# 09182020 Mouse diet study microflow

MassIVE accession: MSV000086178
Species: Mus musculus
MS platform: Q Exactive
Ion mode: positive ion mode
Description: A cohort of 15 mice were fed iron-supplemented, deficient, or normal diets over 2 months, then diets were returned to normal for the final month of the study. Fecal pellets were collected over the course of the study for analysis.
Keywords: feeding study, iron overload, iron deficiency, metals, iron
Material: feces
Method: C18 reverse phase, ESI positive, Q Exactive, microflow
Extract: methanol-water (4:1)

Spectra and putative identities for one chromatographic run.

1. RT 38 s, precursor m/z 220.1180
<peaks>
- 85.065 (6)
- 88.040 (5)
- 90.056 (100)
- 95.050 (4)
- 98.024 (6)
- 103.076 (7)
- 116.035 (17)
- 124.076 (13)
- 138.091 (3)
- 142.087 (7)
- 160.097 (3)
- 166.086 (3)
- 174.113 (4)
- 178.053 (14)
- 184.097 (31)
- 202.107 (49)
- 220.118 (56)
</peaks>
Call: Level 2: pantothenic acid | C9H17NO5 | [M+H]+ | CC(C)(CO)C(O)C(=O)NCCC(=O)O

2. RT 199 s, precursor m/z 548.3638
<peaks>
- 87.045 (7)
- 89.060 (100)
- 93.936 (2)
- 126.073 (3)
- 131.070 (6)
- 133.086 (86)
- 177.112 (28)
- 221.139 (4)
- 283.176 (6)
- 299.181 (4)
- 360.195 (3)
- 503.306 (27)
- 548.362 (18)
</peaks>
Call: Likely formula C24H50O12 ([M+NH4]+, ion C24H54NO12+).
Possible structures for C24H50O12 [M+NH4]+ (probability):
  0.13 CCOCCOCCOCCOCCOCCOCCOCCOCCOCCOCCOCCO (in silico)
  0.87 none of these

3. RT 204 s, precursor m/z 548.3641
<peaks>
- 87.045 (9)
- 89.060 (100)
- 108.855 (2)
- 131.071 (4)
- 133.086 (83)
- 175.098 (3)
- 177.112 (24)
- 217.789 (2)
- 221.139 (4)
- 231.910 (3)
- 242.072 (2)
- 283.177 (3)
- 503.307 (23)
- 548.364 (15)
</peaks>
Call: Likely formula C24H50O12 ([M+NH4]+, ion C24H54NO12+).
Possible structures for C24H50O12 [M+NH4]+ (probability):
  0.13 CCOCCOCCOCCOCCOCCOCCOCCOCCOCCOCCOCCO (in silico)
  0.87 none of these

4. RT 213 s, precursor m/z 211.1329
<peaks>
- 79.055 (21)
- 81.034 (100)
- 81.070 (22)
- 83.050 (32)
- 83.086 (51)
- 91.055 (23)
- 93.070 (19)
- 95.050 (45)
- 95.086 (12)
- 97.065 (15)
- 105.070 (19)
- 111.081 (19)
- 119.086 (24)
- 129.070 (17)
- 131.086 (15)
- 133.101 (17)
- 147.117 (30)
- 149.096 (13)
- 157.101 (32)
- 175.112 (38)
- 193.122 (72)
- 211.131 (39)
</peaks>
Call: Fragment formulas: 193.122 C12H17O2+, 81.034 C5H5O+. The ion is C12H19O3+.
Possible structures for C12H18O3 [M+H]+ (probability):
  0.35 2-furan-octanoic acid, O=C(O)CCCCCCCc1ccco1
  0.65 none of these

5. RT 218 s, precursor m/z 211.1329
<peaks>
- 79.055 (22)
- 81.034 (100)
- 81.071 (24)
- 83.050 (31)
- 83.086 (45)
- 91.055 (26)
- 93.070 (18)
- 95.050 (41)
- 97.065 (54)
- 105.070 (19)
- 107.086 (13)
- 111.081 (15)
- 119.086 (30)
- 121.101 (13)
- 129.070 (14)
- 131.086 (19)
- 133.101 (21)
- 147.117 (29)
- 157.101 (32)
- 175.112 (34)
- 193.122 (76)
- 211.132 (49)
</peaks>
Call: The ion is C12H19O3+.
Possible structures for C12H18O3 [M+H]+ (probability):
  0.35 2-furan-octanoic acid, O=C(O)CCCCCCCc1ccco1
  0.65 none of these

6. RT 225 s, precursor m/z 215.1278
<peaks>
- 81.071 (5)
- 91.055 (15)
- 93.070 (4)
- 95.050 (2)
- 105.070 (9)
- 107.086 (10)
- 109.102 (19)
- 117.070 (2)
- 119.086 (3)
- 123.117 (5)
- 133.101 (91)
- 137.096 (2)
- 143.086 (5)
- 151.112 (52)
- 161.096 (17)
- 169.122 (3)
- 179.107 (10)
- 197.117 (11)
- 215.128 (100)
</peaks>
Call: Peaks explained: 151.112 C10H15O+, 109.102 C8H13+, 107.086 C8H11+, 105.070 C8H9+, 91.055 C7H7+, 81.071 C6H9+. Tentative: 2-Undecenedioic acid (C11H18O4, [M+H]+), O=C(O)C=CCCCCCCCC(=O)O, or a close isomer.

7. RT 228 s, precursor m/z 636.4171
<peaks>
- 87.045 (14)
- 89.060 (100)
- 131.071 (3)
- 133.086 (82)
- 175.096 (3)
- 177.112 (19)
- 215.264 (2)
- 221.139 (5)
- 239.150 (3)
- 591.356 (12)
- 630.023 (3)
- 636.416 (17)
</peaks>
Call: Likely formula C28H58O14 ([M+NH4]+, ion C28H62NO14+).
Possible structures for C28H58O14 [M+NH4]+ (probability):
  0.19 CCOCCOCCOCCOCCOCCOCCOCCOCCOCCOCCOCCOCCOCCO
  0.13 OCCOCCOCCOCCOCCOCCOCCCCOCCOCCOCCOCCOCCOCCO (in silico)
  0.68 none of these

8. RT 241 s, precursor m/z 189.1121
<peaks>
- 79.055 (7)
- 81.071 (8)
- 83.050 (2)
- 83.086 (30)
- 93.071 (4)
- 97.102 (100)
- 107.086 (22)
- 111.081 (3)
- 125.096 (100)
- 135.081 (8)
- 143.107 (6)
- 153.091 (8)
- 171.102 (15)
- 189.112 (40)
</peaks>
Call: Neutral formula C9H16O4 ([M+H]+); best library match Azelaic acid, SMILES O=C(O)CCCCCCCC(=O)O. A positional isomer or stereoisomer could give the same spectrum.

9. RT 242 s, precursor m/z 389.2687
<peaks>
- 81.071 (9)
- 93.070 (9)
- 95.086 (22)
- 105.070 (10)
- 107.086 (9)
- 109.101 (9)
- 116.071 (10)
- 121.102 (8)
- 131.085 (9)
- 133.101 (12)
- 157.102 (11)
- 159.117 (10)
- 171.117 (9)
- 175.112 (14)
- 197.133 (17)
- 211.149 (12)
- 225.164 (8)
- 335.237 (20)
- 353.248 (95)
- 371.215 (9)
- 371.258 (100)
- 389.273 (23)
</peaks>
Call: The ion is C24H37O4+. Likely class: Steroids and steroid derivatives.
Possible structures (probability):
  0.06 9(11),(5beta)-Cholenic acid-3alpha-ol-12-one, CC(CCC(=O)O)C1CCC2C3CCC4CC(O)CCC4(C)C3=CC(=O)C12C as [M+H]+
  0.05 3beta,7alpha,12alpha-Trihydroxychol-5-en-24-oic Acid, CC(CCC(=O)O)C1CCC2C3C(O)C=C4CC(O)CCC4(C)C3CC(O)C12C as [M+H-H2O]+
  0.89 none of these

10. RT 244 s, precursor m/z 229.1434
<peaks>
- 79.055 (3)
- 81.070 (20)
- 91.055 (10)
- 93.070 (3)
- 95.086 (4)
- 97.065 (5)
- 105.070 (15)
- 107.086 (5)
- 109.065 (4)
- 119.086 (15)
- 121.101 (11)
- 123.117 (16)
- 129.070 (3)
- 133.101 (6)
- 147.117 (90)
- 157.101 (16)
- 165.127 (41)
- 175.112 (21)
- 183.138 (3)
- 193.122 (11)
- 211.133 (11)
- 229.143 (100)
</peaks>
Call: Tentative: FA 12:2;O2 (C12H20O4, [M+H]+).

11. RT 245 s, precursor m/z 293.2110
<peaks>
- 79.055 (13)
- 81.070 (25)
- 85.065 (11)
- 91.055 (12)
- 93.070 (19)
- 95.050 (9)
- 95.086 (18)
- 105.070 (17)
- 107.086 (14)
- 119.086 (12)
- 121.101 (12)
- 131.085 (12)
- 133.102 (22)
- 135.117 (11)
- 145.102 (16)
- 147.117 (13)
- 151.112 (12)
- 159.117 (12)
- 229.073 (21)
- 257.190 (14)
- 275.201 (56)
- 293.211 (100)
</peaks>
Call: The ion is C18H29O3+.

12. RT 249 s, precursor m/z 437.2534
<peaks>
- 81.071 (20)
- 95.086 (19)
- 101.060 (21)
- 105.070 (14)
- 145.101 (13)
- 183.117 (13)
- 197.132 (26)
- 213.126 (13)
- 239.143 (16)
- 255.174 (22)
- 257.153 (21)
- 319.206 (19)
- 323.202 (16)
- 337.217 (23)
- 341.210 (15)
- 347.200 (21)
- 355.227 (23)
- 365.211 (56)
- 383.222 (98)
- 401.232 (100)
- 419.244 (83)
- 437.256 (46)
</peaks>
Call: Likely formula C24H36O7 ([M+H]+, ion C24H37O7+).

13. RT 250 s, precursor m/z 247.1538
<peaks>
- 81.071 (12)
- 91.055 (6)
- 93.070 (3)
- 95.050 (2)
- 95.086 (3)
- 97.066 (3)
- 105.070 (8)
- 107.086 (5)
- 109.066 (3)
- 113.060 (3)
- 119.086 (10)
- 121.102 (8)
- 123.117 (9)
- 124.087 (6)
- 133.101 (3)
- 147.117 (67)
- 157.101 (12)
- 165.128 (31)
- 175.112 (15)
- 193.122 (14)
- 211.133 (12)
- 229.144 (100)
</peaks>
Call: Main product ions: 229.144 C12H21O4+, 165.128 C11H17O+. Likely formula C12H22O5 ([M+H]+, ion C12H23O5+).
Possible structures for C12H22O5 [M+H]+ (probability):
  0.43 3-hydroxydodecanedioic acid, O=C(O)CCCCCCCCC(O)CC(=O)O
  0.08 6-hydroxydodecanedioic acid, O=C(O)CCCCCC(O)CCCCC(=O)O
  0.05 5-hydroxydodecanedioic acid, O=C(O)CCCCCCC(O)CCCC(=O)O
  0.44 none of these

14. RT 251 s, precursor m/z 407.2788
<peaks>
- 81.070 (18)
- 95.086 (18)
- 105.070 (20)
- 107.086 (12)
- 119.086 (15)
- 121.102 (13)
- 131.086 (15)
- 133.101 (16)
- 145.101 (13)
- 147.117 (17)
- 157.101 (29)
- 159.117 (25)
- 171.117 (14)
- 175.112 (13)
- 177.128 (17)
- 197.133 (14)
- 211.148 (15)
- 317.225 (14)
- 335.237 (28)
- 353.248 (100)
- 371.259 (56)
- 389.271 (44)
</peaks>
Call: [M+H]+ of C24H38O5; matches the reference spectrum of C(CC(=O)O)C(C)C1CCC2C3C(=O)C(O)C4CC(O)CCC4(C)C3CCC12C.

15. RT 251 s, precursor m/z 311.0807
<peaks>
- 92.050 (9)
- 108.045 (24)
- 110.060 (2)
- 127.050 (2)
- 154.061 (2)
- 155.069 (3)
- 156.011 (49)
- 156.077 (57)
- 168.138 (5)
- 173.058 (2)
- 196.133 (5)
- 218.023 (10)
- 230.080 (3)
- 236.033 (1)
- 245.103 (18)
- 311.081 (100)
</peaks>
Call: Main product ions: 156.077 C6H10N3O2+, 156.011 C6H6NO2S+. Level 2: Sulfadimethoxine | C12H14N4O4S | [M+H]+ | COc1cc(NS(=O)(=O)c2ccc(N)cc2)nc(OC)n1

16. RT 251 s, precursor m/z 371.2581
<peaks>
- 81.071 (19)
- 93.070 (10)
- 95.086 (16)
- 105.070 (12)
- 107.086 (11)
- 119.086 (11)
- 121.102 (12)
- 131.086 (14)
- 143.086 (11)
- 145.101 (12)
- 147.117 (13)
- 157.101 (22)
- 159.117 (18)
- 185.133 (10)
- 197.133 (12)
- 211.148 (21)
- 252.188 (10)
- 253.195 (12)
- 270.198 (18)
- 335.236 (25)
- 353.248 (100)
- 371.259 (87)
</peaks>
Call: The ion is C24H35O3+.

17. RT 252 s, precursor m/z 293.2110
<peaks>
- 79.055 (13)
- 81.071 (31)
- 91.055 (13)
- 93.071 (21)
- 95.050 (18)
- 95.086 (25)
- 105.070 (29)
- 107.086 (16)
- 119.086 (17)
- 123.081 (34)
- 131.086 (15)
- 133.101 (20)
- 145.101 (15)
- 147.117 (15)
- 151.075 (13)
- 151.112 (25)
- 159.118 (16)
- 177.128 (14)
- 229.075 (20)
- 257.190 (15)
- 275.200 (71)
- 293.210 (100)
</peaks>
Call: Peaks explained: 275.200 C18H27O2+, 123.081 C8H11O+, 81.071 C6H9+. The ion is C18H29O3+.

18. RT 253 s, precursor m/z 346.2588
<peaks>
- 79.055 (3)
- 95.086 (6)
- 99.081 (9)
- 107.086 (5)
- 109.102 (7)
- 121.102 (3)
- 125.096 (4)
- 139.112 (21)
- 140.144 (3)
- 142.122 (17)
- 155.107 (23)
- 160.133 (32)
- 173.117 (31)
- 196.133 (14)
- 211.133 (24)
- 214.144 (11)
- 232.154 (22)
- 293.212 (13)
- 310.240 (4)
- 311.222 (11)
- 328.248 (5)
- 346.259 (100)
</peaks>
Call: Likely formula C18H35NO5 ([M+H]+, ion C18H36NO5+).

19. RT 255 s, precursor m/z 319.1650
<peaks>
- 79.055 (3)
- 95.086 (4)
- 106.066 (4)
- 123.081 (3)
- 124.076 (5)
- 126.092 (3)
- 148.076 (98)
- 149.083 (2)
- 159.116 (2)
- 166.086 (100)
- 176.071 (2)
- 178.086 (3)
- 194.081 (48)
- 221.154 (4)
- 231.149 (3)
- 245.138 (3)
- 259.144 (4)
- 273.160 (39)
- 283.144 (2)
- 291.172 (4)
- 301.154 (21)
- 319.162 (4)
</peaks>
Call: Fragment formulas: 273.160 C16H21N2O2+, 194.081 C10H12NO3+, 166.086 C9H12NO2+, 148.076 C9H10NO+, 124.076 C7H10NO+, 95.086 C7H11+. Likely formula C17H22N2O4 ([M+H]+, ion C17H23N2O4+).

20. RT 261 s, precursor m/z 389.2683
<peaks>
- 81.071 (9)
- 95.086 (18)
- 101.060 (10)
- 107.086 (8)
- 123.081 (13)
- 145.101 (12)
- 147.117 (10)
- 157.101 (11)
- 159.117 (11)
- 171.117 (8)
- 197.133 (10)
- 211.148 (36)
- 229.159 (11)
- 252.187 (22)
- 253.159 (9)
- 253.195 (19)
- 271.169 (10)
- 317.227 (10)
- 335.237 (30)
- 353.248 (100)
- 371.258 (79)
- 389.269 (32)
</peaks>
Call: Peaks explained: 371.258 C24H35O3+, 353.248 C24H33O2+, 335.237 C24H31O+, 211.148 C16H19+, 123.081 C8H11O+, 95.086 C7H11+. The ion is C24H37O4+. Likely class: Steroids and steroid derivatives.
